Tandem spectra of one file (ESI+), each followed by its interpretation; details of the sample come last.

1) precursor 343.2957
95.085 10 C7H11+
97.045 12
122.071 6
125.097 10
138.125 8
140.914 10
144.096 12
173.059 16
182.916 9
199.040 7
210.977 6
212.922 8
232.120 5
237.169 10
240.231 100 C15H30NO+
241.226 8
255.905 9
258.935 10
268.093 8
274.135 12
283.974 9
284.084 8
299.029 7
300.009 9
302.091 11
304.870 13
315.090 6
What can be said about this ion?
Ion formula C19H39N2O3+; adduct and structure open. Class: Carboxylic acids and derivatives. Estimated probability 0.96. RT = 4.6 min

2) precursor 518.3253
86.098 11
104.108 34 C5H14NO+
125.001 8 C2H6O4P+
184.074 100 C5H15NO4P+
185.077 6
518.324 6 C26H49NO7P+ (precursor)
What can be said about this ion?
lysophosphatidylcholine; LPC 18:3; C26H48NO7P; [M+H]+. RT = 5.7 min

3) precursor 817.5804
337.253 5 C24H33O+
353.247 3
355.264 100 C24H35O2+
356.268 27
357.271 3
371.259 14 C24H35O3+
372.262 5
373.274 56 C24H37O3+
374.279 14
What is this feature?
Ion formula C48H81O10+; adduct and structure open. Estimated probability 1.00. RT = 4.8 min.
Chance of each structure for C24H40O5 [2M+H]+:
Muricholic acid, CC(CCC(=O)O)C1CCC2C3C(O)C(O)C4CC(O)CCC4(C)C3CCC12C: 30%
3beta,5alpha,6beta-Trihydroxycholan-24-oic Acid, CC(CCC(=O)O)C1CCC2C3CC(O)C4(O)CC(O)CCC4(C)C3CCC12C: 4%
1beta,3alpha,7alpha-Trihydroxy-5beta-cholan-24-oic Acid, CC(CCC(=O)O)C1CCC2C3C(O)CC4CC(O)CC(O)C4(C)C3CCC12C: 3%
not listed: 63%

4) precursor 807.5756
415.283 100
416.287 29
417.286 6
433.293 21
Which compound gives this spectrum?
Ion formula C48H80NaO8+; adduct and structure open. Class: Steroids and steroid derivatives. Estimated probability 0.97. RT = 5.9 min

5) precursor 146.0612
77.040 7
89.039 3
91.055 100 C7H7+
92.059 5
103.055 3
115.054 17
116.063 6
117.058 30 C8H7N+•
118.066 60 C8H8N+
129.056 5
142.068 3
143.074 18
144.081 19
What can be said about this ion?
Ion formula C9H8NO+; adduct and structure open. Class: Indoles and derivatives. Estimated probability 1.00. RT = 2.1 min

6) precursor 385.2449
84.045 5 C4H6NO+
84.081 12 C5H10N+
86.097 35 C5H12N+
110.072 4
120.081 4
127.088 54
128.089 5
129.104 5
143.119 5
155.082 55 C7H11N2O2+
156.087 5
169.135 8
171.078 3
171.111 4
173.095 6
183.150 6 C10H19N2O+
201.126 4
215.140 100 C10H19N2O3+
216.144 9
226.156 3
229.155 28 C11H21N2O3+
254.152 6
255.140 8
272.161 28 C12H22N3O4+
286.178 7
What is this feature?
C18H33N4O5+; most likely C18H32N4O5 as [M+H]+. No structure assigned. Class: Polypeptides. Estimated probability 0.99. RT = 2.4 min.
Chance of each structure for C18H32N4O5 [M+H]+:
CC(C)CC(N)C(=O)NCC(=O)N1CCCC1C(=O)NC(C(=O)O)C(C)C (in silico): 9%
CCC(C)C(N)C(=O)NCC(=O)N1CCCC1C(=O)NC(C(=O)O)C(C)C (in silico): 6%
not listed: 85%

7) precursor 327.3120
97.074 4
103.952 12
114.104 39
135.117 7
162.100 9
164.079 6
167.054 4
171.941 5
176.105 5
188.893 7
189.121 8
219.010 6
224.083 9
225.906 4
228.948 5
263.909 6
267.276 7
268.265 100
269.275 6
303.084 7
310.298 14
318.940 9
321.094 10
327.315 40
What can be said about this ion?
Unassigned. RT = 4.7 min

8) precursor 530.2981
86.098 6
120.081 6 C8H10N+
127.087 42 C6H11N2O+
155.082 50 C7H11N2O2+
156.086 8
183.151 7
229.155 100 C11H21N2O3+
230.159 13
256.144 3
284.138 10 C16H18N3O2+
376.222 3
Annotation?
C27H40N5O6+; most likely C27H39N5O6 as [M+H]+. No structure assigned. Class: Polypeptides. Estimated probability 0.96. RT = 2.8 min.
Chance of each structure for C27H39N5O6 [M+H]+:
CCC(C)C(NC(=O)C1CCCN1C(=O)C(Cc1ccccc1)NC(=O)C1CCCN1C(=O)CN)C(=O)O: 49%
CC(C)CC(NC(=O)C1CCCN1C(=O)C(Cc1ccccc1)NC(=O)C1CCCN1C(=O)CN)C(=O)O: 21%
not listed: 30%

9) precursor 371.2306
84.045 24 C4H6NO+
84.082 70
86.060 23 C4H8NO+
86.098 39
110.072 13 C5H8N3+
112.089 9
122.005 7
129.067 19
129.103 24 C6H13N2O+
130.050 10 C5H8NO3+
130.086 100 C6H12NO2+
132.065 7 C5H10NO3+
143.120 7
147.114 58 C6H15N2O2+
151.085 8
156.085 7
157.062 7
158.091 9
197.103 14 C8H13N4O2+
197.129 96 C10H17N2O2+
213.124 16 C10H17N2O3+
240.102 8
255.151 10 C16H19N2O+
274.079 8
300.165 10
326.257 7
356.211 9
371.227 52 C17H31N4O5+ (precursor)
What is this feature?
Ion formula C17H31N4O5+; adduct and structure open. Class: Polypeptides. Estimated probability 1.00. RT = 1.7 min.
Chance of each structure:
Pyroglutamylisoleucyllysine, CCC(C)C(NC(=O)C1CCC(=O)N1)C(=O)NC(CCCCN)C(=O)O as [M+H]+: 20%
PyroGlu-Leu-Lys, CC(C)CC(NC(=O)C1CCC(=O)N1)C(=O)NC(CCCCN)C(=O)O as [M+H]+: 7%
glutamylisoleucyllysine, CCC(C)C(NC(=O)C(N)CCC(=O)O)C(=O)NC(CCCCN)C(=O)O as [M+H-H2O]+: 4%
glutamylleucyllysine, CC(C)CC(NC(=O)C(N)CCC(=O)O)C(=O)NC(CCCCN)C(=O)O as [M+H-H2O]+: 4%
not listed: 65%

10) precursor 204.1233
84.084 21
85.088 12
87.102 7
88.040 13 C3H6NO2+
93.069 7
95.043 9
95.060 8
97.079 6
98.097 100 C6H12N+
101.116 6
103.053 9 C8H7+
107.049 8 C7H7O+
110.070 16
112.113 6 C7H14N+
117.932 6
120.081 6 C8H10N+
122.060 8 C7H8NO+
125.072 6
129.101 10
132.087 6
138.985 6
147.109 6
153.064 6
158.119 31
159.120 12
182.142 10
188.076 6
202.249 9
Annotation?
Ion formula C9H18NO4+; adduct and structure open. Class: Carboxylic acids and derivatives. Estimated probability 1.00. RT = 1.1 min

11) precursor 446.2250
86.061 83 C4H8NO+
86.097 16 C5H12N+
102.058 7
129.101 17
143.083 42
143.119 27
144.086 6
145.064 8
156.110 6
169.063 6
171.078 59 C10H9N3+•
172.083 6
189.089 8
190.107 5 C8H16NO4+
197.131 7
202.077 6
217.118 7 C9H17N2O4+
226.119 8 C10H16N3O3+
228.065 7 C13H10NO3+
245.108 10
249.000 5
258.109 31 C10H16N3O5+
276.119 100 C10H18N3O6+
277.125 23
282.125 7 C16H16N3O2+
298.208 6 C10H28N5O5+
306.145 6 C15H20N3O4+
374.170 6
Which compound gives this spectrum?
C18H32N5O8+; most likely C18H31N5O8 as [M+H]+. No structure assigned. Estimated probability 0.94. RT = 1.8 min.
Chance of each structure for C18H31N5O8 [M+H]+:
CC(C)CC(NC(=O)CN)C(=O)N1CC(O)CC1C(=O)NCC(=O)NC(CO)C(=O)O (in silico): 7%
CCC(C)C(NC(=O)CN)C(=O)N1CC(O)CC1C(=O)NCC(=O)NC(CO)C(=O)O (in silico): 4%
not listed: 89%

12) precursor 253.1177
84.080 7 C5H10N+
103.056 12
107.049 3
110.072 12
120.081 100 C8H10N+
121.084 10
132.078 4
163.095 3
164.113 3
166.085 10
207.115 3
235.117 4
What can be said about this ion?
C12H17N2O4+; most likely C12H16N2O4 as [M+H]+. No structure assigned. Class: Carboxylic acids and derivatives. Estimated probability 0.96. RT = 1.8 min.
Chance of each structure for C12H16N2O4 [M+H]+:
H-Phe-Ser-OH, NC(Cc1ccccc1)C(=O)NC(CO)C(=O)O: 7%
Ser-phe, NC(CO)C(=O)NC(Cc1ccccc1)C(=O)O: 5%
not listed: 88%

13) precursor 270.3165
85.103 1
102.128 4 C6H16N+
184.209 1
185.208 1
186.223 23 C12H28N+
187.228 3
270.316 100 C18H40N+ (precursor)
Which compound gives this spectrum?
Ion formula C18H40N+; adduct and structure open. Class: Organonitrogen compounds. Estimated probability 1.00. RT = 5.4 min

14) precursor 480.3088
82.075 3
95.088 4
98.987 4
107.090 5
110.104 4
111.119 8
136.120 4
150.042 3
155.012 6
174.016 3
187.132 4
201.132 4
225.008 4
247.241 9 C18H31+
263.230 4
267.096 4
276.065 4
308.299 12
309.301 14
317.829 3
339.290 100 C21H39O3+
339.650 4
340.289 22
341.300 5
346.830 4
419.259 5
429.249 4
437.270 10
Identity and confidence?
[M+H]+ of LPE 18:1, C23H46NO7P (rule-based lipid annotation). RT = 6.3 min

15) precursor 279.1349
84.046 7
84.079 9
86.097 5 C5H12N+
87.060 5
91.056 16
95.061 9 C5H7N2+
109.067 8
110.073 14
112.021 5
112.087 10
114.059 8
115.088 7 C5H11N2O+
116.071 50 C5H10NO2+
118.065 5 C8H8N+
119.049 27 C8H7O+
120.080 6 C8H10N+
121.066 4
124.083 5
129.109 5
136.076 100 C8H10NO+
136.934 4
137.080 10
153.069 6 C12H9+
158.028 4
159.079 4
160.076 4
198.053 4
205.140 4
Annotation?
[M+H]+ of C14H18N2O4: tyrosyl-proline, NC(Cc1ccc(O)cc1)C(=O)N1CCCC1C(=O)O, or an isomer much like it. Class: Carboxylic acids and derivatives. Estimated probability 0.91. RT = 1.8 min.
Chance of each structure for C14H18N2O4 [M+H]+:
tyrosyl-proline, NC(Cc1ccc(O)cc1)C(=O)N1CCCC1C(=O)O: 91%
not listed: 9%

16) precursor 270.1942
84.081 24 C5H10N+
86.098 23
91.055 6 C7H7+
98.062 17
98.095 10
99.062 9
110.072 13
113.108 11 C6H13N2+
115.087 13 C5H11N2O+
120.082 15
129.101 7
137.077 9
138.129 13 C9H16N+
139.129 8
141.101 10
147.111 7
154.048 9
161.071 7
164.063 6
175.122 8 C11H15N2+
183.149 66 C10H19N2O+
184.156 10 C8H18N5+
210.159 8 C11H20N3O+
210.791 6
211.144 100 C11H19N2O2+
236.141 6
242.102 8
270.190 31 C12H24N5O2+ (precursor)
Annotation?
C12H24N5O2+; most likely C12H23N5O2 as [M+H]+. No structure assigned. Class: Carboxylic acids and derivatives. Estimated probability 0.91. RT = 1.8 min.
Chance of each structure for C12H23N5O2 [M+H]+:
cyclo(L-Leu-Arg), CC(C)CC1NC(=O)C(CCCNC(=N)N)NC1=O: 49%
CCC(C)C1NC(=O)C(CCCNC(=N)N)NC1=O (in silico): 8%
not listed: 43%

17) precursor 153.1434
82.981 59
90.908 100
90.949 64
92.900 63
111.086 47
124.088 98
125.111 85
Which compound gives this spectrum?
Unknown. RT = 5.8 min

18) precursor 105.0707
77.039 100 C6H5+
79.054 40 C6H7+
81.034 6
95.050 3
96.055 6
103.053 32
105.071 26
Best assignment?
Ion formula C8H9+; adduct and structure open. Estimated probability 1.00. RT = 1.4 min

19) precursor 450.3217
76.040 26 C2H6NO2+
83.085 15
93.072 18
95.087 16
107.088 12
121.098 18
133.102 14 C10H13+
135.119 19
147.117 19 C11H15+
158.082 29 C7H12NO3+
159.117 13 C12H15+
161.133 30 C12H17+
163.149 23 C12H19+
175.147 20 C13H19+
187.146 16
201.165 39 C15H21+
211.150 16
215.183 12
229.192 14
250.147 14
252.156 11
255.213 11
257.190 11 C18H25O+
321.257 37 C24H33+
339.268 38 C24H35O+
340.272 26
414.299 100 C26H40NO3+
415.302 35
Identity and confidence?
C26H43NO5, [M+H]+: Glycoursodeoxycholic acid or an isomer (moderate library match). CC(CCC(=O)NCC(=O)O)C1CCC2C3C(O)CC4CC(O)CCC4(C)C3CCC12C The isomer glycodeoxycholic acid (CC(CCC(=O)NCC(=O)O)C1CCC2C3CCC4CC(O)CCC4(C)C3CC(O)C12C) fits about as well. Class: Lipids and lipid-like molecules / Steroids and steroid derivatives. RT = 5.0 min

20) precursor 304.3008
91.055 88 C7H7+
115.137 7
119.087 8
175.992 12
190.047 7
196.088 9
212.236 21 C14H30N+
213.165 6
213.244 5
220.871 6
221.878 6
227.886 4
235.875 9
257.003 10
284.296 6
302.302 9
304.300 100 C21H38N+ (precursor)
Annotation?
Ion formula C21H38N+; adduct and structure open. Class: Benzene and substituted derivatives. Estimated probability 0.99. RT = 5.6 min

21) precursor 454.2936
83.090 4
85.103 12
95.087 5
137.135 4
156.175 4 C10H22N+
184.889 4
198.057 4
206.083 4
217.075 4
282.280 17 C18H36NO+
283.284 10
297.122 3
313.273 100 C19H37O3+
314.277 24
315.279 13
334.125 4
393.244 4
Annotation?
Fragments are those of a lysophosphatidylethanolamine. Mass fits LPE 16:0, C21H44NO7P, as [M+H]+. Branching and the place of the chain on the backbone are not determined. RT = 6.2 min

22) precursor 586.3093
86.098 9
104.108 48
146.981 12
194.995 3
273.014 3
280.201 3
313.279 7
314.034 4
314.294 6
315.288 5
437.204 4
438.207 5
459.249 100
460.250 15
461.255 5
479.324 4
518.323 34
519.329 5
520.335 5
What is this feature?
Unassigned. RT = 6.2 min

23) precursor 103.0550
75.025 3
76.033 3
77.039 100 C6H5+
78.043 9
81.035 3
95.049 10
103.054 31 C8H7+ (precursor)
What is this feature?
Ion formula C8H7+; adduct and structure open. Estimated probability 0.99. RT = 1.1 min

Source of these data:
Source given for the study: multiple bacteria species
MS platform: maXis
Extract: methanol
Strain: Clostridium sp. KLE 1755
Method: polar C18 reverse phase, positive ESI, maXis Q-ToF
Material: bacterial culture
Medium: fecal culture medium with bile salts
Time: 72 h anaerobic incubation
Project: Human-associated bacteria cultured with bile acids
